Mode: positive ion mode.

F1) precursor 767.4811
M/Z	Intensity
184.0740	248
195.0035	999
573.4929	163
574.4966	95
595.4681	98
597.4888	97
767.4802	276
C40H73NaO10P+; most likely C40H73O10P as [M+Na]+. No structure assigned. Class: Glycerophospholipids. Estimated probability 0.95. RT 8.7 min.
Peak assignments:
  184.0740 C9H12O4+•
  195.0035 C3H9NaO6P+
  767.4802 C40H73NaO10P+ precursor

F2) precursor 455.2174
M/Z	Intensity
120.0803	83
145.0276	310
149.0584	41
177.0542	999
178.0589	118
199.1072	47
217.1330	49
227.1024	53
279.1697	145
Level 3: related to the [M+H]+ ion of Diferuloyl putrescine, COc1cc(C=CC(=O)NCCCCNC(=O)C=Cc2ccc(O)c(OC)c2)ccc1O, with +CH2 (+14.0157 Da). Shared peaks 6, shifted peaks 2. So [M+H]+ of C25H30N2O6. The link is tentative. RT 4.6 min.
Peak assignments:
  145.0276 C9H5O2+
  149.0584 C9H9O2+
  177.0542 C10H9O3+
  279.1697 C15H23N2O3+ loss of C10H8O3

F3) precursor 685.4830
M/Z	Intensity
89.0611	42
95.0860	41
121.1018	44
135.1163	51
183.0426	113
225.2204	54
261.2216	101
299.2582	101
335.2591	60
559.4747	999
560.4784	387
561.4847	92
C38H70O8P+; most likely C38H69O8P as [M+H]+. No structure assigned. Class: Glycerophospholipids. Estimated probability 0.97. RT 9.7 min.
Structure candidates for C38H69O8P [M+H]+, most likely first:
  0.52 CCC=CCC=CCC=CCCCCCCCC(=O)OC(COC(=O)CCCCCCCCCCCCCC)COP(=O)(O)OCC
  0.48 something else
Peak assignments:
  95.0860 C7H11+
  121.1018 C9H13+
  135.1163 C10H15+
  225.2204 C15H29O+
  261.2216 C18H29O+
  299.2582 C18H35O3+
  335.2591 C21H35O3+
  559.4747 C36H63O4+ loss of C2H7O4P

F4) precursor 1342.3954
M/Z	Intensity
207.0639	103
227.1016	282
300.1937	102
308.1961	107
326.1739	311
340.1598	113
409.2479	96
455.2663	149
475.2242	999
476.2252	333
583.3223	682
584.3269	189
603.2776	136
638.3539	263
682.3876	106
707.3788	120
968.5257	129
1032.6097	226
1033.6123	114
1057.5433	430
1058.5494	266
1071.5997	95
Not annotated. RT 5.5 min.

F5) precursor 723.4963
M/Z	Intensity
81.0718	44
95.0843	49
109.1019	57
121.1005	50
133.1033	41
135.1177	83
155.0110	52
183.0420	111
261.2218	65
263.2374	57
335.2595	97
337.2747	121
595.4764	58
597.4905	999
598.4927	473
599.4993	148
C41H72O8P+; most likely C41H71O8P as [M+H]+. No structure assigned. Estimated probability 0.98. RT 7.7 min.
Structure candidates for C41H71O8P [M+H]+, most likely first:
  0.47 CCC=CCC=CCC=CCCCCCCCC(=O)OC(COC(=O)CCCCCCCC=CCC=CCCCCC)COP(=O)(O)OCC
  0.53 something else
Peak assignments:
  95.0843 C7H11+
  109.1019 C8H13+
  121.1005 C9H13+
  135.1177 C10H15+
  155.0110 C3H8O5P+
  183.0420 C5H12O5P+
  261.2218 C18H29O+
  263.2374 C18H31O+
  335.2595 C21H35O3+
  337.2747 C21H37O3+
  597.4905 C39H65O4+ loss of C2H7O4P
  599.4993 C39H67O4+ loss of C2H5O4P

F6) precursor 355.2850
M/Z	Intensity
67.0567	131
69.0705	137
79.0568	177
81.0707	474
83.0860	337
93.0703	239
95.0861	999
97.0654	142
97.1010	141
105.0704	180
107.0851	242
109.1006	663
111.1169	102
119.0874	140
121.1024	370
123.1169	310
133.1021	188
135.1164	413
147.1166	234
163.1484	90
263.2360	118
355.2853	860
Composition C21H39O4+; not identified further. Class: Fatty Acyls. Estimated probability 1.00. RT 6.8 min.
Peak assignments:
  69.0705 C5H9+
  81.0707 C6H9+
  83.0860 C6H11+
  93.0703 C7H9+
  95.0861 C7H11+
  97.0654 C6H9O+
  97.1010 C7H13+
  105.0704 C8H9+
  107.0851 C8H11+
  109.1006 C8H13+
  111.1169 C8H15+
  123.1169 C9H15+
  133.1021 C10H13+
  135.1164 C10H15+
  147.1166 C11H15+
  163.1484 C12H19+ loss of C9H20O4
  263.2360 C18H31O+ loss of C3H8O3
  355.2853 C21H39O4+ precursor

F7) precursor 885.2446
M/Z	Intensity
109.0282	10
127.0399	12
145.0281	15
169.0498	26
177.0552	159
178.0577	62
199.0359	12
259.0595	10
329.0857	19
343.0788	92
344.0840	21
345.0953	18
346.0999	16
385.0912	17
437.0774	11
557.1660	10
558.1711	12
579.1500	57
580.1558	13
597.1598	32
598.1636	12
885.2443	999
COc1cc(C=CC(=O)OCC2OC(COC(C)=O)(OC3OC(COC(C)=O)C(OC(C)=O)C(O)C3OC(C)=O)C(OC(=O)C=Cc3ccc(O)c(OC)c3)C2O)ccc1O or a close isomer (C40H46O21, [M+Na]+). Class: Carboxylic acids and derivatives. Estimated probability 0.93. RT 5.5 min.
Structure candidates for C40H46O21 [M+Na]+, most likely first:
  0.17 COc1cc(C=CC(=O)OCC2OC(COC(C)=O)(OC3OC(COC(C)=O)C(OC(C)=O)C(O)C3OC(C)=O)C(OC(=O)C=Cc3ccc(O)c(OC)c3)C2O)ccc1O
  0.10 COc1cc(C=CC(=O)OCC2OC(COC(C)=O)(OC3OC(COC(C)=O)C(O)C(OC(C)=O)C3OC(C)=O)C(OC(=O)C=Cc3ccc(O)c(OC)c3)C2O)ccc1O
  0.06 COc1cc(C=CC(=O)OCC2OC(COC(C)=O)(OC3OC(COC(C)=O)C(OC(C)=O)C(OC(C)=O)C3O)C(OC(=O)C=Cc3ccc(O)c(OC)c3)C2O)ccc1O
  0.04 COc1cc(C=CC(=O)OCC2OC(CO)(OC3OC(COC(C)=O)C(OC(C)=O)C(O)C3OC(C)=O)C(OC(=O)C=Cc3ccc(OC(C)=O)c(OC)c3)C2O)ccc1O (in silico)
  0.63 something else
Peak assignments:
  109.0282 C6H5O2+
  127.0399 C6H7O3+
  145.0281 C9H5O2+
  169.0498 C8H9O4+
  177.0552 C10H9O3+
  199.0359 C10H8NaO3+
  259.0595 C14H11O5+
  885.2443 C40H46NaO21+ precursor

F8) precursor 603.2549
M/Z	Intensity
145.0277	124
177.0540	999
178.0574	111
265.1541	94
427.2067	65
C30H39N2O11+; most likely C30H38N2O11 as [M+H]+. No structure assigned. Estimated probability 0.99. RT 4.0 min.
Structure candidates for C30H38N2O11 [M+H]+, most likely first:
  0.16 COc1cc(C=CC(=O)NCCCCNC(=O)C=Cc2ccc(OC3OC(CO)C(O)C(O)C3O)c(OC)c2)ccc1O (in silico)
  0.84 something else
Peak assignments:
  145.0277 C9H5O2+
  177.0540 C10H9O3+
  265.1541 C14H21N2O3+
  427.2067 C20H31N2O8+ loss of C10H8O3

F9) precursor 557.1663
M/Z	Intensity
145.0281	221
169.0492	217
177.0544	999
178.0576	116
Composition C28H29O12+; not identified further. Class: Cinnamic acids and derivatives. Estimated probability 0.91. RT 5.5 min.
Peak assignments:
  145.0281 C9H5O2+
  169.0492 C8H9O4+
  177.0544 C10H9O3+

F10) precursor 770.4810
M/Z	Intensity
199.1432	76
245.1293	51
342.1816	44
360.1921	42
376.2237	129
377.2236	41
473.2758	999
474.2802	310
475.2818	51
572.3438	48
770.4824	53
C40H64N7O8+; most likely C40H63N7O8 as [M+H]+. No structure assigned. Class: Polypeptides. Estimated probability 0.96. RT 4.8 min.
Structure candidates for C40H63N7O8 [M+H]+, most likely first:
  0.15 CC(C)CC(NC(=O)C(Cc1ccccc1)NC(=O)C1CCCN1C(=O)C1CCCN1C(=O)C(NC(=O)C(NC(=O)C(N)C(C)C)C(C)C)C(C)C)C(=O)O (in silico)
  0.85 something else
Peak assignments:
  199.1432 C10H19N2O2+
  245.1293 C14H17N2O2+
  342.1816 C19H24N3O3+
  572.3438 C30H46N5O6+ loss of C10H18N2O2
  770.4824 C40H64N7O8+ precursor

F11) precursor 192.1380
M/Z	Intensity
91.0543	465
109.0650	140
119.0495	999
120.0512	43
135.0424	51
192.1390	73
Composition C12H18NO+; not identified further. Class: Benzene and substituted derivatives. Estimated probability 1.00. RT 5.2 min.
Peak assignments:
  91.0543 C7H7+ loss of C5H11NO
  109.0650 C7H9O+ loss of C5H9N
  119.0495 C8H7O+ loss of C4H11N
  192.1390 C12H18NO+ precursor

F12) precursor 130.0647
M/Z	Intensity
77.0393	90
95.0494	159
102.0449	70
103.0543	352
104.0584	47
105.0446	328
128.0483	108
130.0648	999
C9H7N, seen as [M+H]+. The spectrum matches Quinoline, c1ccc2ncccc2c1 (MSI level 2). The isomer Isoquinoline (c1ccc2cnccc2c1) fits about as well. Belongs to Organoheterocyclic compounds / Quinolines and derivatives. RT 5.0 min.
Peak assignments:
  77.0393 C6H5+ loss of C3H3N
  103.0543 C8H7+ loss of HCN
  130.0648 C9H8N+ precursor

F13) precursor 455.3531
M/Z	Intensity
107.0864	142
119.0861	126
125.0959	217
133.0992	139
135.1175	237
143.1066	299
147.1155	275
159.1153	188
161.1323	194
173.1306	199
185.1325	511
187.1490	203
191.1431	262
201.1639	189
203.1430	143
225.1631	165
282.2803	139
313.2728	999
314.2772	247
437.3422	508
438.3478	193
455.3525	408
Composition C30H47O3+; not identified further. Estimated probability 1.00. RT 7.0 min.
Peak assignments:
  107.0864 C8H11+
  119.0861 C9H11+
  125.0959 C8H13O+
  135.1175 C10H15+
  143.1066 C8H15O2+
  147.1155 C11H15+
  161.1323 C12H17+
  185.1325 C14H17+
  187.1490 C14H19+
  191.1431 C13H19O+
  201.1639 C15H21+
  203.1430 C14H19O+
  225.1631 C17H21+
  313.2728 C19H37O3+ loss of C11H10
  437.3422 C30H45O2+ loss of H2O
  455.3525 C30H47O3+ precursor

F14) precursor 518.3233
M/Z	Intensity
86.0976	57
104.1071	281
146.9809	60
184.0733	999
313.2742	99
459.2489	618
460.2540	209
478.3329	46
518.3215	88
Composition C24H50NNaO7P+; not identified further. Class: Glycerophospholipids. Estimated probability 1.00. RT 7.0 min.
Peak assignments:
  104.1071 C5H14NO+
  146.9809 C2H5NaO4P+
  313.2742 C19H37O3+
  459.2489 C21H41NaO7P+ loss of C3H9N
  518.3215 C24H50NNaO7P+ precursor

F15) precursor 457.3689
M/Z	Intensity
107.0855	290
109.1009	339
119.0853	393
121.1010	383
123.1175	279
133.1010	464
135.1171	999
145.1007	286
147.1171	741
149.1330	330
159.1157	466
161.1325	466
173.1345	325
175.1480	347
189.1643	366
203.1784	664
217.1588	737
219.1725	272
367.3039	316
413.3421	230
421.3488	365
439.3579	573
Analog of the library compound (CC(=CCCC(CO)C1CCC2(C)C3=C(CCC12C)C1(C)CCC(=O)C(C)(C)C1CC3)C(=O)O); mass difference -13.9793, +H2 -O. (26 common, 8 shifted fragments) Likely C30H48O3, observed as [M+H]+. Treat the relationship as a lead only. RT 6.2 min.
Peak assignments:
  107.0855 C8H11+
  109.1009 C8H13+
  119.0853 C9H11+
  121.1010 C9H13+
  123.1175 C9H15+
  133.1010 C10H13+
  135.1171 C10H15+
  145.1007 C11H13+
  147.1171 C11H15+
  149.1330 C11H17+
  159.1157 C12H15+
  161.1325 C12H17+
  175.1480 C13H19+
  189.1643 C14H21+
  203.1784 C15H23+
  217.1588 C15H21O+
  219.1725 C15H23O+
  421.3488 C30H45O+ loss of 2 H2O
  439.3579 C30H47O2+ loss of H2O

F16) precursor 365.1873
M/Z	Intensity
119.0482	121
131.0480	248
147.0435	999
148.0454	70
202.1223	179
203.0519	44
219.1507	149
C22H25N2O3+; most likely C22H24N2O3 as [M+H]+. No structure assigned. Class: Cinnamic acids and derivatives. Estimated probability 0.98. RT 5.0 min.
Structure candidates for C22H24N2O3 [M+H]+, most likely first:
  0.20 O=C(C=Cc1ccccc1)NCCCCNC(=O)C=Cc1ccc(O)cc1 (in silico)
  0.80 something else
Peak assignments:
  119.0482 C8H7O+
  131.0480 C9H7O+
  147.0435 C9H7O2+
  202.1223 C13H16NO+ loss of C9H9NO2

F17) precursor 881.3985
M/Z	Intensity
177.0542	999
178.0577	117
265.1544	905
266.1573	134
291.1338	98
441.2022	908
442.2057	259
Composition C48H57N4O12+; not identified further. Class: Cinnamic acids and derivatives. Estimated probability 0.97. RT 4.6 min.
Peak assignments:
  177.0542 C10H9O3+
  265.1544 C14H21N2O3+
  291.1338 C15H19N2O4+
  441.2022 C24H29N2O6+

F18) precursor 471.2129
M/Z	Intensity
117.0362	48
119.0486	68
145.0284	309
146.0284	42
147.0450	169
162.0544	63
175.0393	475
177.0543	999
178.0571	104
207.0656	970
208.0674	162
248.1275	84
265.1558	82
C25H31N2O7+; most likely C25H30N2O7 as [M+H]+. No structure assigned. Estimated probability 0.98. RT 4.5 min.
Structure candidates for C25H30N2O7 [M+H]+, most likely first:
  0.16 COc1cc(C=CC(=O)NCCCCNC(=O)C=Cc2cc(OC)c(O)c(OC)c2)ccc1O (in silico)
  0.03 COc1cc(C=CC(=O)N(CCCCN)C(=O)C=Cc2cc(OC)c(O)c(OC)c2)ccc1O (in silico)
  0.81 something else
Peak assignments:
  119.0486 C8H7O+
  145.0284 C9H5O2+
  147.0450 C9H7O2+
  162.0544 C9H8NO2+
  175.0393 C10H7O3+
  177.0543 C10H9O3+
  207.0656 C11H11O4+
  248.1275 C14H18NO3+
  265.1558 C14H21N2O3+

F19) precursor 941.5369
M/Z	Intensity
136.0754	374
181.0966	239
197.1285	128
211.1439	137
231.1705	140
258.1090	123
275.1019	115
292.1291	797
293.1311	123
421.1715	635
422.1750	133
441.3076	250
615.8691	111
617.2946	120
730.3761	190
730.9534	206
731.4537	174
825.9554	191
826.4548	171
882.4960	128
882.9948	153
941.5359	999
No confident match or formula. RT 4.9 min.

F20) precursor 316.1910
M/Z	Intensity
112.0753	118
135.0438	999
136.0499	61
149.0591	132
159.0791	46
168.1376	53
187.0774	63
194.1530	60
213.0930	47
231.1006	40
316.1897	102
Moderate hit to piperettine, O=C(CCCCC=Cc1ccc2c(c1)OCO2)N1CCCCC1; C19H25NO3 as [M+H]+. The formula is firmer than the structure. (Organoheterocyclic compounds > Benzodioxoles). RT 6.7 min.
Peak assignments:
  112.0753 C6H10NO+
  135.0438 C8H7O2+ loss of C11H19NO
  194.1530 C12H20NO+ loss of C7H6O2
  231.1006 C14H15O3+ loss of C5H11N
  316.1897 C19H26NO3+ precursor

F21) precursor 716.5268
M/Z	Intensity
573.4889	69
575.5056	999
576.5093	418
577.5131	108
C39H75NO8P+; most likely C39H74NO8P as [M+H]+. No structure assigned. Class: Glycerophospholipids. Estimated probability 0.98. RT 8.7 min.
Peak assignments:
  573.4889 C37H65O4+ loss of C2H10NO4P
  575.5056 C37H67O4+ loss of C2H8NO4P

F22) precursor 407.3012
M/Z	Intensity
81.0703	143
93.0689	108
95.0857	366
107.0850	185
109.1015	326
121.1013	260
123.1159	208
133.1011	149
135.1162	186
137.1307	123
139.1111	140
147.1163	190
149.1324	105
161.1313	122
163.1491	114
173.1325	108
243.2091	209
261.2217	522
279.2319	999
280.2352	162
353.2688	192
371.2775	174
C21H43O7+; most likely C21H42O7 as [M+H]+. No structure assigned. Class: Fatty Acyls. Estimated probability 0.96. RT 4.9 min.
Peak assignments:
  81.0703 C6H9+
  93.0689 C7H9+
  95.0857 C7H11+
  107.0850 C8H11+
  109.1015 C8H13+
  121.1013 C9H13+
  123.1159 C9H15+
  133.1011 C10H13+
  135.1162 C10H15+
  139.1111 C9H15O+
  147.1163 C11H15+
  149.1324 C11H17+
  161.1313 C12H17+
  163.1491 C12H19+
  173.1325 C13H17+
  243.2091 C18H27+ loss of C3H16O7
  261.2217 C18H29O+ loss of C3H14O6
  279.2319 C18H31O2+ loss of C3H12O5
  353.2688 C21H37O4+ loss of 3 H2O
  371.2775 C21H39O5+ loss of 2 H2O

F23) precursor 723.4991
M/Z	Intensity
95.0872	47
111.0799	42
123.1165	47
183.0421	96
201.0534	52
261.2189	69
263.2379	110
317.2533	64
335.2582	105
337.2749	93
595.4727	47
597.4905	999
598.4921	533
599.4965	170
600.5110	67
C41H72O8P+; most likely C41H71O8P as [M+H]+. No structure assigned. Estimated probability 0.97. RT 7.3 min.
Structure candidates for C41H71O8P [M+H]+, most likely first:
  0.47 CCC=CCC=CCC=CCCCCCCCC(=O)OC(COC(=O)CCCCCCCC=CCC=CCCCCC)COP(=O)(O)OCC
  0.53 something else
Peak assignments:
  111.0799 C7H11O+
  123.1165 C9H15+
  183.0421 C5H12O5P+
  263.2379 C18H31O+
  335.2582 C21H35O3+
  337.2749 C21H37O3+
  597.4905 C39H65O4+ loss of C2H7O4P
  598.4921 C39H66O4+•

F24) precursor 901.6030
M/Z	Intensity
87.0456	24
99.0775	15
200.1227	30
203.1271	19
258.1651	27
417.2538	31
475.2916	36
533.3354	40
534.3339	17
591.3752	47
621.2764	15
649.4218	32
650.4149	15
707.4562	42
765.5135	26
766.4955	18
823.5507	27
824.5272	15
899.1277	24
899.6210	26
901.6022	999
Unknown. RT 11.1 min.

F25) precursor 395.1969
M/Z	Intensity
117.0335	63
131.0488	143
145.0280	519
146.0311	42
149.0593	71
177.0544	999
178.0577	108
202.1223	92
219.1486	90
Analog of Diferuloyl putrescine (COc1cc(C=CC(=O)NCCCCNC(=O)C=Cc2ccc(O)c(OC)c2)ccc1O); mass difference -46.0055, -CH2O2. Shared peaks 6, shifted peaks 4. So [M+H]+ of C23H26N2O4. The scaffold is a hypothesis. RT 5.1 min.
Peak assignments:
  117.0335 C8H5O+
  131.0488 C9H7O+
  145.0280 C9H5O2+
  149.0593 C9H9O2+
  177.0544 C10H9O3+
  202.1223 C13H16NO+ loss of C10H11NO3
  219.1486 C13H19N2O+ loss of C10H8O3

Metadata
Source given for the study: food metagenome
Instrument: maXis
Material: food
Method: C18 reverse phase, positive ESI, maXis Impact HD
Project: GFOP - Food - Plate1-26;28
Tags: Food, Global FoodOmics, GFOP, Beverage
